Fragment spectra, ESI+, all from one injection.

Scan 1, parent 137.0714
55.0547 5 C4H7+ (loss of C3H2N2O)
58.0293 12 C2H4NO+ (loss of C5H5N)
67.0544 4 C5H7+ (loss of C2H2N2O)
68.0499 6 C4H6N+ (loss of C3H3NO)
69.0452 68 C3H5N2+ (loss of C4H4O)
70.0654 6 C4H8N+ (loss of C3HNO)
70.9421 5
70.9692 4
75.1035 4
79.0546 4 C6H7+ (loss of CH2N2O)
81.0699 6 C6H9+ (loss of CN2O)
82.0654 100 C5H8N+ (loss of C2HNO)
83.0493 9 C5H7O+ (loss of C2H2N2)
83.0689 5
84.0811 6
85.0397 5 C3H5N2O+ (loss of C4H4)
85.8727 4
88.9521 5
93.0700 6
94.0650 15 C6H8N+ (loss of HNCO)
95.0857 11
96.0807 9
97.0645 17 C6H9O+ (loss of CN2)
98.0598 5 C5H8NO+ (loss of C2HN)
108.0445 37 C6H6NO+ (loss of CH3N)
110.0600 13 C6H8NO+ (loss of HCN)
110.0965 8
111.0633 15
111.0802 6
111.9685 18
121.0761 10
124.0636 7
124.0948 4
What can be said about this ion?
The ion is C7H9N2O+. Estimated probability 0.93. RT = 1.7 min

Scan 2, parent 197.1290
55.0551 8 C4H7+
70.0656 58 C4H8N+
72.0811 15 C4H10N+
80.0498 43 C5H6N+
81.0338 18 C5H5O+
83.0495 26 C5H7O+
84.0446 13 C4H6NO+
84.0811 15 C5H10N+
86.0967 12 C5H12N+
94.0653 15 C6H8N+
98.0602 52 C5H8NO+ (loss of C5H9NO)
100.0762 7 C5H10NO+ (loss of C5H7NO)
108.0447 7 C6H6NO+ (loss of C4H11NO)
112.0758 16 C6H10NO+ (loss of C4H7NO)
115.0869 53 C5H11N2O+ (loss of C5H6O)
124.0762 21 C7H10NO+ (loss of C3H7NO)
126.0552 8 C6H8NO2+ (loss of C4H9N)
137.0969 10 C9H13O+ (loss of CH4N2O)
137.1070 7 C8H13N2+ (loss of C2H4O2)
138.0555 12 C7H8NO2+ (loss of C3H9N)
138.0918 19 C8H12NO+ (loss of C2H5NO)
139.0762 9 C8H11O2+ (loss of C2H6N2)
141.0655 7 C6H9N2O2+ (loss of C4H8)
150.0906 8
151.0870 48 C8H11N2O+ (loss of C2H6O)
152.0711 24 C8H10NO2+ (loss of C2H7N)
152.1072 24 C9H14NO+ (loss of CH3NO)
155.0820 17 C7H11N2O2+ (loss of C3H6)
155.1182 7 C8H15N2O+ (loss of C2H2O)
166.0864 7 C9H12NO2+ (loss of CH5N)
169.1342 26 C9H17N2O+ (loss of CO)
179.0822 25
179.1183 30 C10H15N2O+ (loss of H2O)
180.1022 23 C10H14NO2+ (loss of NH3)
180.1384 11
197.1291 100 C10H17N2O2+ (precursor)
Identity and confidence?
Tentative composition C10H17N2O2+. Estimated probability 0.84. RT = 1.8 min

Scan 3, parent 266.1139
68.0500 3
70.0655 32 C4H8N+
80.0499 11 C5H6N+
80.0540 2
84.0810 5 C5H10N+
94.0289 26 C5H4NO+
96.0809 2
98.0602 2
105.0336 3
110.0604 2
113.0714 3
114.0553 3
116.0709 100 C5H10NO2+
117.0739 2
123.0556 14 C6H7N2O+
124.0761 5 C7H10NO+
126.0553 2
127.0864 4
138.0923 2
139.0875 3
140.0707 2
151.0505 23 C7H7N2O2+
151.0867 2
152.0710 3
153.0663 3
155.0812 4
155.1183 3
173.0927 28 C7H13N2O3+ (loss of C5H3NO)
191.0818 4
207.1130 2
221.1289 4
234.1242 4
236.1396 10
248.1422 4
248.1760 2
250.1193 3
Which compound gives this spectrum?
Likely formula C12H15N3O4 ([M+H]+, ion C12H16N3O4+). Class: Carboxylic acids and derivatives. Estimated probability 0.97. RT = 1.8 min.
Chance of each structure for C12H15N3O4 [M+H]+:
- O=C(NCC(=O)N1CCCC1C(=O)O)c1ccc[nH]1 (in silico) 21%
- not listed 79%

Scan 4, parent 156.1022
55.0547 6 C4H7+
57.0340 6 C3H5O+ (loss of C5H9NO)
67.0546 10 C5H7+ (loss of C3H7NO2)
69.0338 10 C4H5O+ (loss of C4H9NO)
69.0703 14 C5H9+ (loss of C3H5NO2)
70.0655 26 C4H8N+ (loss of C4H6O2)
72.0812 9 C4H10N+ (loss of C4H4O2)
79.0547 10 C6H7+ (loss of C2H7NO2)
81.0701 12 C6H9+ (loss of C2H5NO2)
83.0495 19 C5H7O+ (loss of C3H7NO)
83.0858 7 C6H11+ (loss of C2H3NO2)
84.0808 7 C5H10N+ (loss of C3H4O2)
85.0648 6 C5H9O+ (loss of C3H5NO)
86.0966 61 C5H12N+ (loss of C3H2O2)
93.0701 16 C7H9+ (loss of CH5NO2)
95.0580 6
95.0859 38 C7H11+ (loss of CH3NO2)
96.0444 7 C5H6NO+ (loss of C3H8O)
97.0649 52 C6H9O+ (loss of C2H5NO)
99.0441 20 C5H7O2+ (loss of C3H7N)
100.0758 6 C5H10NO+ (loss of C3H4O)
109.0652 7 C7H9O+ (loss of CH5NO)
109.1011 13
110.0602 10 C6H8NO+ (loss of C2H6O)
110.0967 20 C7H12N+ (loss of CH2O2)
111.0442 36 C6H7O2+ (loss of C2H7N)
111.0806 25 C7H11O+ (loss of CH3NO)
112.0760 12 C6H10NO+ (loss of C2H4O)
114.0915 10 C6H12NO+ (loss of C2H2O)
124.0766 9 C7H10NO+ (loss of CH4O)
125.0601 99 C7H9O2+ (loss of CH5N)
128.1075 26 C7H14NO+ (loss of CO)
138.0551 14
138.0919 35 C8H12NO+ (loss of H2O)
139.0756 20 C8H11O2+ (loss of NH3)
156.1022 100 C8H14NO2+ (precursor)
Identity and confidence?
The ion is C8H14NO2+. Estimated probability 1.00. RT = 1.7 min

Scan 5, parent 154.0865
56.0501 11 C3H6N+ (loss of C5H6O2)
58.0654 11 C3H8N+ (loss of C5H4O2)
59.0734 11
69.0704 10 C5H9+ (loss of C3H3NO2)
70.0655 14 C4H8N+ (loss of C4H4O2)
80.0496 18 C5H6N+ (loss of C3H6O2)
81.0702 14 C6H9+ (loss of C2H3NO2)
82.0653 14 C5H8N+ (loss of C3H4O2)
84.0450 9 C4H6NO+ (loss of C4H6O)
84.0809 21 C5H10N+ (loss of C3H2O2)
91.0544 12 C7H7+ (loss of CH5NO2)
93.0700 21 C7H9+ (loss of CH3NO2)
94.0287 36 C5H4NO+ (loss of C3H8O)
94.0651 17 C6H8N+ (loss of C2H4O2)
95.0494 20 C6H7O+ (loss of C2H5NO)
97.0652 100 C6H9O+ (loss of C2H3NO)
108.0808 34 C7H10N+ (loss of CH2O2)
110.0841 13
110.0962 25 C7H12N+ (loss of CO2)
111.0806 18 C7H11O+ (loss of HNCO)
111.0921 29
112.0756 22 C6H10NO+ (loss of C2H2O)
126.0915 38 C7H12NO+ (loss of CO)
130.0171 10
136.0764 49 C8H10NO+ (loss of H2O)
154.0863 85 C8H12NO2+ (precursor)
Annotation?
The ion is C8H12NO2+. Estimated probability 1.00. RT = 1.7 min

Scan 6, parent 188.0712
69.0705 3
70.0654 3
86.0602 2
86.0965 6
88.1122 3
91.0542 3
107.0857 3
109.0651 9
110.0685 2
111.0439 2
111.0807 15
118.0654 100 C8H8N+ (loss of C3H2O2)
119.0688 5
125.0965 13
128.1077 8
143.1186 7
145.1342 10
146.0602 6 C9H8NO+ (loss of C2H2O)
153.0915 7
160.0756 4 C10H10NO+ (loss of CO)
170.1180 4
188.0690 13 C11H10NO2+ (precursor)
Annotation?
The ion is C11H10NO2+. Estimated probability 0.93. RT = 1.8 min

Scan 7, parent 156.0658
86.0965 2
96.0445 18 C5H6NO+ (loss of C2H4O2)
97.0650 4
99.0444 2
110.0604 7 C6H8NO+ (loss of CH2O2)
110.0966 3
111.0808 2
125.0601 3
138.0554 100 C7H8NO2+ (loss of H2O)
138.0909 4
139.0588 3
156.0660 15 C7H10NO3+ (precursor)
Best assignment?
Likely formula C7H9NO3 ([M+H]+, ion C7H10NO3+). Estimated probability 0.97. RT = 1.8 min.
Chance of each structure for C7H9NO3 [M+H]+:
- 3-(5-oxo-1,2-dihydropyrrol-4-yl)propanoic acid, O=C(O)CCC1=CCNC1=O 21%
- 3-(5-methyl-1,3-oxazol-4-yl)propanoic acid, Cc1ocnc1CCC(=O)O 5%
- not listed 74%

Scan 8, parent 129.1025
55.0549 5 C4H7+ (loss of C2H6N2O)
58.0657 3 C3H8N+ (loss of C3H5NO)
61.0402 3
69.0702 10 C5H9+ (loss of CH4N2O)
70.0656 2 C4H8N+ (loss of C2H5NO)
71.0496 3 C4H7O+ (loss of C2H6N2)
72.0812 5 C4H10N+ (loss of C2H3NO)
74.9778 1
83.0861 3
84.0448 4 C4H6NO+ (loss of C2H7N)
84.0808 2 C5H10N+ (loss of CH3NO)
84.9600 2
86.0967 19 C5H12N+ (loss of HNCO)
88.9527 4
97.0081 3
101.0255 2
111.0446 3
129.1026 100 C6H13N2O+ (precursor)
Best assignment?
The ion is C6H13N2O+. Estimated probability 1.00. RT = 1.6 min

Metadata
Organism: Homo sapiens
MS platform: Q Exactive
Study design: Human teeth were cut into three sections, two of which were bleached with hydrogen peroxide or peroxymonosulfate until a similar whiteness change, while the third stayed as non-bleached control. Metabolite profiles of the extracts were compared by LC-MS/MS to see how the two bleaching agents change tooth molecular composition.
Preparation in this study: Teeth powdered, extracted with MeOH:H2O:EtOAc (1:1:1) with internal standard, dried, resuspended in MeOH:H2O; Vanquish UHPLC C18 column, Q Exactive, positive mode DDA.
Material: tooth crown (enamel and dentin)
Treatment: hydrogen peroxide bleaching
Method: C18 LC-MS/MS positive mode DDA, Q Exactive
Dataset: phase 3 300 human teeth samples
Accession: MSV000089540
